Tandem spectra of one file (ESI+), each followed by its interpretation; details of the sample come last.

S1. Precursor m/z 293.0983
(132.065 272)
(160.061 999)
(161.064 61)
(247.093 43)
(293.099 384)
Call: Best structure, with high confidence: EDTA, O=C(O)CN(CCN(CC(=O)O)CC(=O)O)CC(=O)O (C10H16N2O8, [M+H]+). Class: Carboxylic acids and derivatives. Eluted at 0.3 min.
Candidates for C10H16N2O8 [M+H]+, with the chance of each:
  EDTA, O=C(O)CN(CCN(CC(=O)O)CC(=O)O)CC(=O)O: 0.94
  something else: 0.06
Fragment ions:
  m/z 293.099 C10H17N2O8+ precursor
  m/z 247.093 C9H15N2O6+
  m/z 160.061 C6H10NO4+ from *CCN(CC(=O)O)CC(=O)O
  m/z 132.065 C5H10NO3+

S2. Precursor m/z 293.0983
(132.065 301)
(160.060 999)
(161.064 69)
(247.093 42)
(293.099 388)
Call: Best structure, with high confidence: EDTA, O=C(O)CN(CCN(CC(=O)O)CC(=O)O)CC(=O)O (C10H16N2O8, [M+H]+). Class: Carboxylic acids and derivatives. Eluted at 0.3 min.
Candidates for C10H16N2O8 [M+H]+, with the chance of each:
  EDTA, O=C(O)CN(CCN(CC(=O)O)CC(=O)O)CC(=O)O: 0.94
  something else: 0.06
Fragment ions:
  m/z 293.099 C10H17N2O8+ precursor
  m/z 247.093 C9H15N2O6+
  m/z 160.060 C6H10NO4+ from *CCN(CC(=O)O)CC(=O)O
  m/z 132.065 C5H10NO3+

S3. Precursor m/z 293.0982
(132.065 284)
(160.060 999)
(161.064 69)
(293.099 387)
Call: Neutral formula C10H16N2O8 ([M+H]+); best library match EDTA, SMILES O=C(O)CN(CCN(CC(=O)O)CC(=O)O)CC(=O)O. Class: Organic acids and derivatives > Carboxylic acids and derivatives. Eluted at 0.3 min.
Fragment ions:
  m/z 293.099 C10H17N2O8+ precursor
  m/z 160.060 C6H10NO4+ from *CCN(CC(=O)O)CC(=O)O
  m/z 132.065 C5H10NO3+

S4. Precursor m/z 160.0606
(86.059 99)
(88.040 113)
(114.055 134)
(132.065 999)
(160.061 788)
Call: Ion formula C6H10NO4+; adduct and structure open. Possibly formed in the source. Eluted at 0.3 min.
Fragment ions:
  m/z 160.061 C6H10NO4+ precursor
  m/z 132.065 C5H10NO3+
  m/z 114.055 C5H8NO2+
  m/z 88.040 C3H6NO2+
  m/z 86.059 C4H8NO+

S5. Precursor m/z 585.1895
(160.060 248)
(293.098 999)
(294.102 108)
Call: Ion formula C20H33N4O16+; adduct and structure open. Class: Carboxylic acids and derivatives. Eluted at 0.4 min.
Fragment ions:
  m/z 160.060 C6H10NO4+

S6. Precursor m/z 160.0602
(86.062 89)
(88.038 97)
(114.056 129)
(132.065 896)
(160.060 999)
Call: Ion formula C6H10NO4+; adduct and structure open. Possibly formed in the source. Eluted at 0.4 min.
Fragment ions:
  m/z 160.060 C6H10NO4+ precursor
  m/z 132.065 C5H10NO3+
  m/z 114.056 C5H8NO2+
  m/z 88.038 C3H6NO2+

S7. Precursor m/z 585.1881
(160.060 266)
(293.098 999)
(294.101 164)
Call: Ion formula C20H33N4O16+; adduct and structure open. Class: Carboxylic acids and derivatives. Eluted at 0.4 min.
Fragment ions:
  m/z 160.060 C6H10NO4+

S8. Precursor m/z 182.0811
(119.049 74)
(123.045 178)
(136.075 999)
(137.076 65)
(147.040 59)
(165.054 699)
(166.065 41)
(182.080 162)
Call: [M+H]+, C9H11NO3, NC(Cc1ccc(O)cc1)C(=O)O, Tyrosine [level 2]. Compound class: Carboxylic acids and derivatives. Eluted at 0.4 min.
Fragment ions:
  m/z 182.080 C9H12NO3+ precursor
  m/z 165.054 C9H9O3+
  m/z 136.075 C8H10NO+
  m/z 123.045 C7H7O2+
  m/z 119.049 C8H7O+

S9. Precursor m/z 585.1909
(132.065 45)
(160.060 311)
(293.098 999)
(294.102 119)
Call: Ion formula C20H33N4O16+; adduct and structure open. Class: Carboxylic acids and derivatives. Eluted at 0.4 min.
Fragment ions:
  m/z 160.060 C6H10NO4+
  m/z 132.065 C5H10NO3+

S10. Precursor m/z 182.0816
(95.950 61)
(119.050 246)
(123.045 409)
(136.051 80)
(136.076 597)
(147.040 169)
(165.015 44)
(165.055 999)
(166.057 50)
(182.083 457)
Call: Neutral formula C9H11NO3 ([M+H]+); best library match Tyrosine, SMILES NC(Cc1ccc(O)cc1)C(=O)O. Belongs to Organic acids and derivatives / Carboxylic acids and derivatives. Eluted at 0.4 min.
Fragment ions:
  m/z 165.055 C9H9O3+
  m/z 136.076 C8H10NO+
  m/z 123.045 C7H7O2+
  m/z 119.050 C8H7O+

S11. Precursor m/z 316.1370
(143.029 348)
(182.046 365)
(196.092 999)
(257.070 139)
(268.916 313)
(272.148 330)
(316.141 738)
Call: Ion C12H23NNaO7+, likely [M+Na]+ of C12H23NO7; structure open. Eluted at 0.6 min.
Candidates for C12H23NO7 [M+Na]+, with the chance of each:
  CC(C)CC(NC(C=O)C(O)C(O)C(O)CO)C(=O)O: 0.19
  CCC(C)C(NC(C=O)C(O)C(O)C(O)CO)C(=O)O (in silico): 0.10
  something else: 0.71
Fragment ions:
  m/z 272.148 C11H23NNaO5+
  m/z 196.092 C8H15NNaO3+
  m/z 143.029 C4H8NaO4+

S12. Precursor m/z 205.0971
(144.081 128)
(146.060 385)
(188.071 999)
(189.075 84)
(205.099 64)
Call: Ion formula C11H13N2O2+; adduct and structure open. Class: Indoles and derivatives. Eluted at 1.2 min.
Fragment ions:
  m/z 188.071 C11H10NO2+
  m/z 146.060 C9H8NO+
  m/z 144.081 C10H10N+

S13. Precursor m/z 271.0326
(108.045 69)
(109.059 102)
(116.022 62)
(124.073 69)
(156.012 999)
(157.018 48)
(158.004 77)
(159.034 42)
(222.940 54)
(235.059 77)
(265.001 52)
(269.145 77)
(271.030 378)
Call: C9H10N4O2S2, [M+H]+: sulfamethizole or an isomer (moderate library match). Cc1nnc(NS(=O)(=O)c2ccc(N)cc2)s1. (Benzenoids > Benzene and substituted derivatives). Eluted at 2.4 min.
Fragment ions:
  m/z 271.030 C9H11N4O2S2+ precursor
  m/z 156.012 C6H6NO2S+
  m/z 108.045 C6H6NO+

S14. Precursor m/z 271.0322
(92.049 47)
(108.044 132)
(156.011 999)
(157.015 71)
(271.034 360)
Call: [M+H]+ of sulfamethizole (C9H10N4O2S2); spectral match. Cc1nnc(NS(=O)(=O)c2ccc(N)cc2)s1. Compound class: Benzene and substituted derivatives. Eluted at 2.5 min.
Fragment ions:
  m/z 271.034 C9H11N4O2S2+ precursor
  m/z 156.011 C6H6NO2S+ from *S(=O)(=O)c1ccc(N)cc1
  m/z 108.044 C6H6NO+
  m/z 92.049 C6H6N+ from *c1ccc(N)cc1

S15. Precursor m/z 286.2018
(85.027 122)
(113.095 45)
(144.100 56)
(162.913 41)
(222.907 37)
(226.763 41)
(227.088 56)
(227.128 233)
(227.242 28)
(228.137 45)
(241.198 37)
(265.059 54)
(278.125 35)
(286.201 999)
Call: Lipid: CAR 8:1 (C15H27NO4, [M+H]+). Eluted at 2.9 min.
Fragment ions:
  m/z 286.201 C15H28NO4+ precursor
  m/z 227.128 C12H19O4+
  m/z 144.100 C7H14NO2+
  m/z 113.095 C7H13O+
  m/z 85.027 C4H5O2+

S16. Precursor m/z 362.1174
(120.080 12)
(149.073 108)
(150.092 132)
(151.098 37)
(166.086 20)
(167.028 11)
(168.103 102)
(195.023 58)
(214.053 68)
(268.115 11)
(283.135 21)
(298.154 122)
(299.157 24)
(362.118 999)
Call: Best structure, with high confidence: Omeprazole sulfone, COc1ccc2nc(S(=O)(=O)Cc3ncc(C)c(OC)c3C)[nH]c2c1 (C17H19N3O4S, [M+H]+). Class: Benzimidazoles. Eluted at 3.0 min.
Candidates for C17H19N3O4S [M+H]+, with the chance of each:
  Omeprazole sulfone, COc1ccc2nc(S(=O)(=O)Cc3ncc(C)c(OC)c3C)[nH]c2c1: 0.93
  something else: 0.07
Fragment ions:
  m/z 362.118 C17H20N3O4S+ precursor
  m/z 298.154 C17H20N3O2+
  m/z 214.053 C9H12NO3S+ from *S(=O)(=O)Cc1ncc(C)c(OC)c1C
  m/z 168.103 C9H14NO2+
  m/z 167.028 C7H7N2OS+
  m/z 166.086 C9H12NO2+
  m/z 150.092 C9H12NO+ from *Cc1ncc(C)c(OC)c1C
  m/z 149.073 C5H13N2OS+
  m/z 120.080 C8H10N+

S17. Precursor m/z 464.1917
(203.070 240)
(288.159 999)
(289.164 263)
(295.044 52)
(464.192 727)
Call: Ion C23H30NO9+, likely [M+H]+ of C23H29NO9; structure open. Class: Organooxygen compounds. Eluted at 3.0 min.
Candidates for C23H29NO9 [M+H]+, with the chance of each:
  COc1cc(C=CC=CC(=O)N2CCCCC2)ccc1OC1OC(C(=O)O)C(O)C(O)C1O (in silico): 0.20
  something else: 0.80
Fragment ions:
  m/z 464.192 C23H30NO9+ precursor
  m/z 295.044 C13H11O8+
  m/z 288.159 C17H22NO3+
  m/z 203.070 C12H11O3+

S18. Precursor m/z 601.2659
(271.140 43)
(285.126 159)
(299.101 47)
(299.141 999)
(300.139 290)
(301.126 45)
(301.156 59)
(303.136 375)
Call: Ion formula C33H37N4O7+; adduct and structure open. Class: Tetrapyrroles and derivatives. Eluted at 3.6 min.
Fragment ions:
  m/z 300.139 C21H18NO+
  m/z 299.101 C16H15N2O4+
  m/z 285.126 C21H17O+

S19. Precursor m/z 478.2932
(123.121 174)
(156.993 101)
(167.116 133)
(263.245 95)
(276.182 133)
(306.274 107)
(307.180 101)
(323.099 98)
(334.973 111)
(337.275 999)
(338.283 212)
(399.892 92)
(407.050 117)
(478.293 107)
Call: Lipid: LPE 18:2 (C23H44NO7P, [M+H]+). Eluted at 4.2 min.
Fragment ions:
  m/z 478.293 C23H45NO7P+ precursor
  m/z 338.283 C17H41NO3P+
  m/z 337.275 C21H37O3+

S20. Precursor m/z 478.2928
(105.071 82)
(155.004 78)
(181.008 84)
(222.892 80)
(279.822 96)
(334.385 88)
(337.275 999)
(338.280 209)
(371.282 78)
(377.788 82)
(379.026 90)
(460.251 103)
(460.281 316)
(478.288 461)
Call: [M+H]+ of LPE 18:2, C23H44NO7P (rule-based lipid annotation). Eluted at 4.2 min.
Fragment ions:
  m/z 478.288 C23H45NO7P+ precursor
  m/z 460.281 C23H43NO6P+
  m/z 337.275 C21H37O3+
  m/z 105.071 C8H9+

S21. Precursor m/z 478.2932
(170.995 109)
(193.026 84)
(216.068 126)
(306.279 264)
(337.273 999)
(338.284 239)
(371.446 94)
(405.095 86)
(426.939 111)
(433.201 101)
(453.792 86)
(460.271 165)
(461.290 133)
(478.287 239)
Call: Lipid: LPE 18:2 (C23H44NO7P, [M+H]+). Eluted at 4.2 min.
Fragment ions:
  m/z 478.287 C23H45NO7P+ precursor
  m/z 337.273 C21H37O3+
  m/z 306.279 C20H36NO+

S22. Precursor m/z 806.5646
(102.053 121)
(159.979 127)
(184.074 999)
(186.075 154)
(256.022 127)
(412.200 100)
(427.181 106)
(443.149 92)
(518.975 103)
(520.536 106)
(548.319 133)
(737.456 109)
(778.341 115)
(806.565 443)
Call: PC 38:6, C46H80NO8P, [M+H]+; phosphatidylcholine by its class-specific fragments. Eluted at 4.3 min.
Fragment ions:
  m/z 806.565 C46H81NO8P+ precursor
  m/z 186.075 C8H12NO4+
  m/z 159.979 C4H3NO4P+
  m/z 102.053 C4H8NO2+

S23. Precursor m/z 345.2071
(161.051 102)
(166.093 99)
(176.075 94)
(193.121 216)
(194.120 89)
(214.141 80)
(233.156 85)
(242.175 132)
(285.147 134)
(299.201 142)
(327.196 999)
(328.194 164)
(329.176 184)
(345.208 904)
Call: Ion formula C21H29O4+; adduct and structure open. Eluted at 4.5 min.
Candidates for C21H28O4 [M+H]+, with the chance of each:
  11-Nor-9-carboxy-.DELTA.9-THC, CCCCCc1cc(O)c2c(c1)OC(C)(C)C1CCC(C(=O)O)=CC21: 0.07
  21-hydroxypregn-4-ene-3,11,20-trione, CC12CCC(=O)C=C1CCC1C2C(=O)CC2(C)C(C(=O)CO)CCC12: 0.05
  something else: 0.88
Fragment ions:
  m/z 345.208 C21H29O4+ precursor
  m/z 329.176 C20H25O4+
  m/z 327.196 C21H27O3+
  m/z 299.201 C20H27O2+
  m/z 285.147 C18H21O3+
  m/z 193.121 C12H17O2+

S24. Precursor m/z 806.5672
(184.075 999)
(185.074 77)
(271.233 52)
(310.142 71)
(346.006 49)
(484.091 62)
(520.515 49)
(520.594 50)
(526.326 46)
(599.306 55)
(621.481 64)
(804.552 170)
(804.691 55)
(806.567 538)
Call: PC 38:6, C46H80NO8P, [M+H]+; phosphatidylcholine by its class-specific fragments. Eluted at 4.6 min.
Fragment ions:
  m/z 806.567 C46H81NO8P+ precursor
  m/z 526.326 C28H49NO6P+
  m/z 184.075 C12H10NO+

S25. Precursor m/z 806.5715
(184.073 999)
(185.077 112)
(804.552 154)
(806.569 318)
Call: PC 38:6, C46H80NO8P, [M+H]+; phosphatidylcholine by its class-specific fragments. Only the total of carbons and double bonds is known. Eluted at 4.7 min.

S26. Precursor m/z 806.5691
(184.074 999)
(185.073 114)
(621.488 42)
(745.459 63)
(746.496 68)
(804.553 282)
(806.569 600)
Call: Level 3: PC 38:6 | C46H80NO8P | [M+H]+. Eluted at 4.7 min.

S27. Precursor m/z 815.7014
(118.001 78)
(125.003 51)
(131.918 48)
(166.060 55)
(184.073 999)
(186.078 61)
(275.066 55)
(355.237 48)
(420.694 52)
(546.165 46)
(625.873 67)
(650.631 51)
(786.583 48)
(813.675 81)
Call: sphingomyelin; SM 42:1;O2; C47H95N2O6P; [M+H]+. Eluted at 4.8 min.

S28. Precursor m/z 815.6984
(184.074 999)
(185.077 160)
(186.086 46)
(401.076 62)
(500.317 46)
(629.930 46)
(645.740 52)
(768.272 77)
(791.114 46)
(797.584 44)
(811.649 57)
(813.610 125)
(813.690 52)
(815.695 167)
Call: sphingomyelin; SM 42:1;O2; C47H95N2O6P; [M+H]+. Eluted at 4.8 min.

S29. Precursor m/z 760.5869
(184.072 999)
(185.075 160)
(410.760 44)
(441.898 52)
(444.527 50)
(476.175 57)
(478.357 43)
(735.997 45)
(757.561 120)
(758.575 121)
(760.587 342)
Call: [M+H]+ of PC 34:1, C42H82NO8P (rule-based lipid annotation). Eluted at 4.8 min.
Fragment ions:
  m/z 760.587 C42H83NO8P+ precursor
  m/z 184.072 C5H15NO4P+

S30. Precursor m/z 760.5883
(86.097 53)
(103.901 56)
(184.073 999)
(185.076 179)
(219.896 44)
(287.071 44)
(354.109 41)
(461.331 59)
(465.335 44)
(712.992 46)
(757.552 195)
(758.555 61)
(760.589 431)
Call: [M+H]+ of PC 34:1, C42H82NO8P (rule-based lipid annotation). Eluted at 4.9 min.
Fragment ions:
  m/z 760.589 C42H83NO8P+ precursor
  m/z 465.335 C24H50O6P+
  m/z 184.073 C5H15NO4P+
  m/z 86.097 C5H12N+

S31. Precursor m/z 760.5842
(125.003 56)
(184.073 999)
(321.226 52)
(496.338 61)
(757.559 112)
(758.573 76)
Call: Fragments are those of a phosphatidylcholine. Mass fits PC 34:1, C42H82NO8P, as [M+H]+. Eluted at 4.9 min.
Fragment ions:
  m/z 496.338 C24H51NO7P+
  m/z 184.073 C5H15NO4P+

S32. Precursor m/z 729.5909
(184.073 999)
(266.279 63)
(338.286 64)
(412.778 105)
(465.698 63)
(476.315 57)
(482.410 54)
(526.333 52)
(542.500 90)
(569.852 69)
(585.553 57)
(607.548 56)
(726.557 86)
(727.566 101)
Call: Level 3: SM 36:2;O2 | C41H81N2O6P | [M+H]+. Only the total of carbons and double bonds is known. Eluted at 4.9 min.
Fragment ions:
  m/z 607.548 C34H76N2O4P+
  m/z 476.315 C24H47NO6P+
  m/z 338.286 C24H36N+
  m/z 184.073 C5H15NO4P+

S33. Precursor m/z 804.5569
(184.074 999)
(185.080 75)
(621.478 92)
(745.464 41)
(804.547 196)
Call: Lipid: PC 38:7 (C46H78NO8P, [M+H]+). Eluted at 4.9 min.

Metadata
Organism or sample type: Homo sapiens
Mass spectrometer: maXis
Title: DrugMetabolism
Repository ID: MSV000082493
